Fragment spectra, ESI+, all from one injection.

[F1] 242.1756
242.1753	100	C13H24NO3+ precursor
225.1493	18	C13H21O3+
224.1654	34	C13H22NO2+
207.1382	41	C13H19O2+
189.1272	34	C13H17O+
179.1430	64	C12H19O+
171.1165	20	C13H15+
161.1325	78	C12H17+
147.1166	16	C11H15+
137.1321	14	C10H17+
133.1010	13	C10H13+
123.0806	20	C8H11O+
121.1015	22	C9H13+
119.0858	14	C9H11+
109.0650	12	C7H9O+
105.0703	11	C8H9+
97.0653	13	C6H9O+
95.0857	33	C7H11+
93.0703	15	C7H9+
83.0856	15	C6H11+
81.0701	19	C6H9+
62.0602	34	C2H8NO+
Call: Ion formula C13H24NO3+; adduct and structure open. Eluted at 4.7 min.

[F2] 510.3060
311.1860	16	C17H27O5+
267.1591	71	C15H23O4+
223.1330	100	C13H19O3+
179.1065	19	C11H15O2+
161.0962	12	C11H13O+
135.0804	56	C9H11O+
133.0859	20
130.1590	24
123.0807	5	C8H11O+
99.0444	7	C5H7O2+
97.0651	5	C6H9O+
89.0598	25
74.0965	17
Call: Ion formula C27H44NO8+; adduct and structure open. Class: Benzene and substituted derivatives. Eluted at 5.9 min.

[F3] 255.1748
255.1754	100	C18H23O+ precursor
237.1491	12
213.1636	16	C16H21+
211.1481	14	C16H19+
199.1117	16	C14H15O+
197.1324	54	C15H17+
187.1115	12	C13H15O+
179.1064	12
171.1167	20	C13H15+
159.1169	11	C12H15+
157.1012	14	C12H13+
133.1011	12	C10H13+
123.0806	10	C8H11O+
121.1012	12	C9H13+
119.0857	23	C9H11+
113.0600	11
111.0442	10
109.1014	11	C8H13+
109.0650	10	C7H9O+
107.0858	12	C8H11+
95.0858	13	C7H11+
85.0649	10	C5H9O+
Call: Ion formula C18H23O+; adduct and structure open. Eluted at 5.4 min.

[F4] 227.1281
227.1277	100	C12H19O4+ precursor
209.1168	5	C12H17O3+
181.1221	19	C11H17O2+
169.0858	10	C9H13O3+
163.1116	71	C11H15O+
145.1012	18	C11H13+
135.1167	43	C10H15+
125.0597	4	C7H9O2+
123.0805	8	C8H11O+
121.1012	12	C9H13+
119.0857	6	C9H11+
109.1013	4	C8H13+
109.0650	7	C7H9O+
107.0858	12	C8H11+
107.0494	4	C7H7O+
99.0443	4	C5H7O2+
95.0857	22	C7H11+
93.0701	11	C7H9+
83.0856	7
81.0700	9	C6H9+
79.0543	6	C6H7+
67.0542	4	C5H7+
Call: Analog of Dihydroactinidiolide (CC1(C)CCCC2(C)OC(=O)C=C12); mass difference +46.0055, +CH2O2. Formula C12H18O4, [M+H]+. The link is tentative. Eluted at 4.9 min.

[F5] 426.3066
130.1590	18
101.0601	100	C5H9O2+
74.0965	15
59.0494	8	C3H7O+
Call: Ion formula probably C20H44NO8+. Eluted at 5.9 min.

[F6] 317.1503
317.1456	28
299.1997	22
299.1385	46	C17H19N2O3+
289.1548	80	C16H21N2O3+
281.2471	27
271.1446	49	C16H19N2O2+
257.1286	57	C15H17N2O2+
229.1340	100	C14H17N2O+
137.1324	21	C10H17+
135.1165	20	C10H15+
135.0805	18	C9H11O+
123.1170	31	C9H15+
121.1013	29	C9H13+
109.1014	50	C8H13+
109.0652	20	C7H9O+
107.0858	29	C8H11+
97.0651	34	C6H9O+
95.0857	51	C7H11+
93.0701	20	C7H9+
85.0649	39	C5H9O+
81.0700	52	C6H9+
74.0965	94	C4H12N+
Call: Ion formula probably C17H21N2O4+. Eluted at 5.2 min.

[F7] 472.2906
275.2009	58	C18H27O2+
173.1326	23	C13H17+
161.1324	16	C12H17+
159.1169	20	C12H15+
147.1169	35	C11H15+
145.1012	21	C11H13+
133.1011	47	C10H13+
131.0854	20	C10H11+
130.1590	100
123.0807	13	C8H11O+
121.1012	23	C9H13+
119.0857	40	C9H11+
109.1014	17	C8H13+
107.0858	25	C8H11+
105.0702	48	C8H9+
95.0858	38	C7H11+
93.0702	26	C7H9+
91.0544	41	C7H7+
81.0700	36	C6H9+
74.0965	93
69.0699	13	C5H9+
67.0542	16	C5H7+
Call: Ion formula probably C24H42NO8+. Eluted at 5.6 min.

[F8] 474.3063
277.2161	100	C18H29O2+
259.2057	14	C18H27O+
173.1324	15	C13H17+
159.1167	22	C12H15+
149.1324	32	C11H17+
147.1168	12	C11H15+
135.1167	50	C10H15+
133.1010	28	C10H13+
130.1589	14
121.1012	47	C9H13+
119.0856	10	C9H11+
109.1013	15	C8H13+
107.0858	34	C8H11+
105.0702	9	C8H9+
97.0650	12	C6H9O+
95.0857	24	C7H11+
93.0701	42	C7H9+
81.0699	27	C6H9+
79.0543	22	C6H7+
74.0964	17
69.0699	11	C5H9+
67.0542	14	C5H7+
Call: C24H44NO8+; most likely C24H40O8 as [M+NH4]+. No structure assigned. Eluted at 5.8 min.

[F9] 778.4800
187.1324	5	C10H19O3+
177.1119	12	C8H17O4+
161.0809	5	C7H13O4+
143.1070	4	C8H15O2+
133.0859	39	C6H13O3+
117.0548	11	C5H9O3+
99.0807	11	C6H11O+
99.0443	100	C5H7O2+
89.0599	55	C4H9O2+
87.0443	12	C4H7O2+
73.0285	6	C3H5O2+
55.0181	6	C3H3O+
Call: C35H72NO17+; most likely C35H68O17 as [M+NH4]+. No structure assigned. Eluted at 5.1 min.
Possible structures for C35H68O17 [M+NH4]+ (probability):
- C#CCOCCOCCOCCOCCOCCOCCOCCOCCOCCOCCOCCOCCOCCOCCOCCOCCO (16%)
- not listed (84%)

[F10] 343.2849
307.2635	24	C20H35O2+
225.1851	22
163.1482	22	C12H19+
161.1324	27
153.1273	30	C10H17O+
149.1325	29	C11H17+
147.1170	39	C11H15+
135.1168	42	C10H15+
123.1169	47	C9H15+
121.1014	66	C9H13+
119.0857	30	C9H11+
111.0808	25	C7H11O+
109.1014	69	C8H13+
107.0859	51	C8H11+
105.0702	34	C8H9+
99.0807	40	C6H11O+
97.0651	24	C6H9O+
95.0858	71	C7H11+
93.0702	53	C7H9+
85.0649	49	C5H9O+
81.0700	100	C6H9+
69.0699	42	C5H9+
Call: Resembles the [M+H]+ spectrum of FA 18:1;O2 (m/z 315.2530); the precursor differs by +C2H4. So [M+H]+ of C20H38O4. Treat the relationship as a lead only. Eluted at 4.9 min.

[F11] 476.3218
279.2319	100	C18H31O2+
261.2211	10	C18H29O+
243.2108	8	C18H27+
223.1696	6	C14H23O2+
173.1323	6	C13H17+
151.1481	6	C11H19+
147.1168	6	C11H15+
137.1323	19	C10H17+
135.1167	6	C10H15+
123.1169	42	C9H15+
121.1012	8	C9H13+
109.1014	46	C8H13+
107.0858	5	C8H11+
99.0443	7	C5H7O2+
97.0651	9	C6H9O+
95.0857	60	C7H11+
85.0286	10	C4H5O2+
83.0857	7	C6H11+
81.0700	57	C6H9+
74.0965	11
69.0699	8	C5H9+
67.0543	35	C5H7+
Call: C24H46NO8+; most likely C24H42O8 as [M+NH4]+. No structure assigned. Eluted at 6.1 min.

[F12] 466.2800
267.1589	19	C15H23O4+
223.1329	100	C13H19O3+
179.1064	52	C11H15O2+
157.0862	5	C8H13O3+
135.0804	53	C9H11O+
133.0854	5
130.1590	13
123.0806	5	C8H11O+
113.0597	4	C6H9O2+
109.0651	4	C7H9O+
101.0601	5	C5H9O2+
99.0444	12	C5H7O2+
97.0650	9	C6H9O+
89.0599	9
87.0442	5	C4H7O2+
74.0965	18
Call: C25H40NO7+; most likely C25H36O7 as [M+NH4]+. No structure assigned. Class: Benzene and substituted derivatives. Eluted at 5.8 min.
Possible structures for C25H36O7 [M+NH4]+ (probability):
- CC(C)(c1ccc(OCCOCCO)cc1)c1ccc(OCCOCCOCCO)cc1 (in silico) (21%)
- not listed (79%)

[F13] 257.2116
239.2006	100	C15H27O2+
221.1900	27	C15H25O+
203.1794	48	C15H23+
163.1480	11	C12H19+
161.1324	10	C12H17+
159.0804	21
147.1167	16
133.1010	11	C10H13+
131.0854	14	C10H11+
125.0961	32	C8H13O+
123.1169	14	C9H15+
121.1013	33	C9H13+
111.0807	29	C7H11O+
109.1014	37	C8H13+
107.0858	18	C8H11+
99.0807	36	C6H11O+
95.0857	44	C7H11+
93.0701	12	C7H9+
85.0649	45	C5H9O+
81.0700	24	C6H9+
71.0491	13	C4H7O+
69.0699	27	C5H9+
Call: Ion formula C15H29O3+; adduct and structure open. Eluted at 5.3 min.

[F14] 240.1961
240.1958	27	C14H26NO2+ precursor
223.1694	100	C14H23O2+
205.1586	12	C14H21O+
187.1479	27	C14H19+
181.1585	13	C12H21O+
177.1636	11	C13H21+
165.1274	8	C11H17O+
163.1480	7	C12H19+
147.1169	43	C11H15+
145.1012	9	C11H13+
135.1167	14	C10H15+
131.0856	7	C10H11+
121.1013	19	C9H13+
109.1015	12	C8H13+
107.0858	10	C8H11+
97.0662	7
95.0869	45
93.0713	8
83.0867	8
81.0711	34
71.0502	21	C4H7O+
67.0552	10	C5H7+
Call: Ion formula C14H26NO2+; adduct and structure open. Eluted at 5.6 min.

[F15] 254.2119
254.2113	100	C15H28NO2+ precursor
237.1850	87	C15H25O2+
219.1744	9	C15H23O+
208.2059	20	C14H26N+
201.1635	17	C15H21+
195.1742	9	C13H23O+
191.1792	15	C14H23+
161.1324	19	C12H17+
152.1433	11	C10H18N+
149.1324	10	C11H17+
135.1167	21	C10H15+
121.1013	20	C9H13+
109.1014	36	C8H13+
107.0858	12	C8H11+
97.1015	13	C7H13+
95.0858	55	C7H11+
93.0701	11	C7H9+
83.0856	16	C6H11+
81.0700	35	C6H9+
71.0492	19	C4H7O+
69.0699	17	C5H9+
67.0542	16	C5H7+
Call: Ion formula C15H28NO2+; adduct and structure open. Eluted at 6.1 min.

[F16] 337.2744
337.2747	84	C21H37O3+ precursor
319.2642	97	C21H35O2+
319.2273	78
163.1118	43	C11H15O+
135.1167	48	C10H15+
133.1013	51	C10H13+
125.0960	58	C8H13O+
123.1168	55	C9H15+
123.0805	92	C8H11O+
121.1014	69	C9H13+
119.0858	54	C9H11+
111.0807	41	C7H11O+
109.1014	96	C8H13+
109.0651	73	C7H9O+
107.0857	77	C8H11+
97.0651	43	C6H9O+
95.0858	93	C7H11+
93.0701	53	C7H9+
85.0649	48	C5H9O+
81.0700	100	C6H9+
69.0698	48	C5H9+
59.0494	46	C3H7O+
Call: Ion formula C21H37O3+; adduct and structure open. Eluted at 5.7 min.

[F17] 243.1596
243.1579	16	C13H23O4+ precursor
207.1379	13	C13H19O2+
197.1534	37	C12H21O2+
189.1635	5
179.1428	100	C12H19O+
161.1324	38	C12H17+
151.1481	14	C11H19+
137.0959	7	C9H13O+
133.1012	5	C10H13+
129.0910	7	C7H13O2+
123.1169	20	C9H15+
121.1013	35	C9H13+
119.0856	11	C9H11+
113.0599	31	C6H9O2+
109.1014	13	C8H13+
107.0858	12	C8H11+
105.0702	6	C8H9+
97.0651	5	C6H9O+
95.0858	14	C7H11+
83.0856	4	C6H11+
81.0700	9	C6H9+
69.0699	42	C5H9+
Call: Ion formula C13H23O4+; adduct and structure open. Eluted at 5.3 min.

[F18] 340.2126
323.1845	5	C18H27O5+
305.1744	8	C18H25O4+
231.1381	100	C15H19O2+
229.1226	5	C15H17O2+
213.1273	19	C15H17O+
195.1169	5	C15H15+
185.1325	6	C14H17+
171.0800	8	C12H11O+
99.0807	6	C6H11O+
81.0700	11	C6H9+
74.0964	19
73.0648	5	C4H9O+
Call: Ion formula C18H30NO5+; adduct and structure open. Eluted at 5.2 min.

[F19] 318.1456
318.1451	100	C16H20N3O4+ precursor
301.1404	10
300.1345	11	C16H18N3O3+
283.1302	4
272.1394	11	C15H18N3O2+
270.1364	11
268.1079	3	C15H14N3O2+
257.1523	14	C15H19N3O+•
255.1131	9	C15H15N2O2+
254.1289	10	C15H16N3O+
201.1016	6	C12H13N2O+
164.0703	6	C9H10NO2+
157.0859	8	C8H13O3+
137.0959	4	C9H13O+
123.0806	4	C8H11O+
115.0756	5	C6H11O2+
113.0600	4	C6H9O2+
109.1014	4	C8H13+
101.0601	6	C5H9O2+
99.0443	14	C5H7O2+
97.0651	11	C6H9O+
95.0858	5	C7H11+
Call: C16H20N3O4+; most likely C16H19N3O4 as [M+H]+. No structure assigned. Eluted at 5.3 min.

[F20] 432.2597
432.2588	11	C21H38NO8+ precursor
169.0863	13	C9H13O3+
157.0861	11	C8H13O3+
137.0958	9	C9H13O+
130.1590	15
127.0753	13	C7H11O2+
123.0806	23	C8H11O+
121.1012	9	C9H13+
115.0755	19	C6H11O2+
113.0600	61	C6H9O2+
111.0807	21	C7H11O+
109.1014	10	C8H13+
109.0650	13	C7H9O+
101.0601	25	C5H9O2+
99.0807	11	C6H11O+
99.0443	35	C5H7O2+
97.0651	54	C6H9O+
95.0858	13	C7H11+
74.0965	100
69.0699	10	C5H9+
59.0493	9	C3H7O+
57.0338	11	C3H5O+
Call: Ion formula probably C21H38NO8+. Eluted at 5.9 min.

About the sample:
Species named by the depositors: Cyanobacteria
Acquired on: Q Exactive
Study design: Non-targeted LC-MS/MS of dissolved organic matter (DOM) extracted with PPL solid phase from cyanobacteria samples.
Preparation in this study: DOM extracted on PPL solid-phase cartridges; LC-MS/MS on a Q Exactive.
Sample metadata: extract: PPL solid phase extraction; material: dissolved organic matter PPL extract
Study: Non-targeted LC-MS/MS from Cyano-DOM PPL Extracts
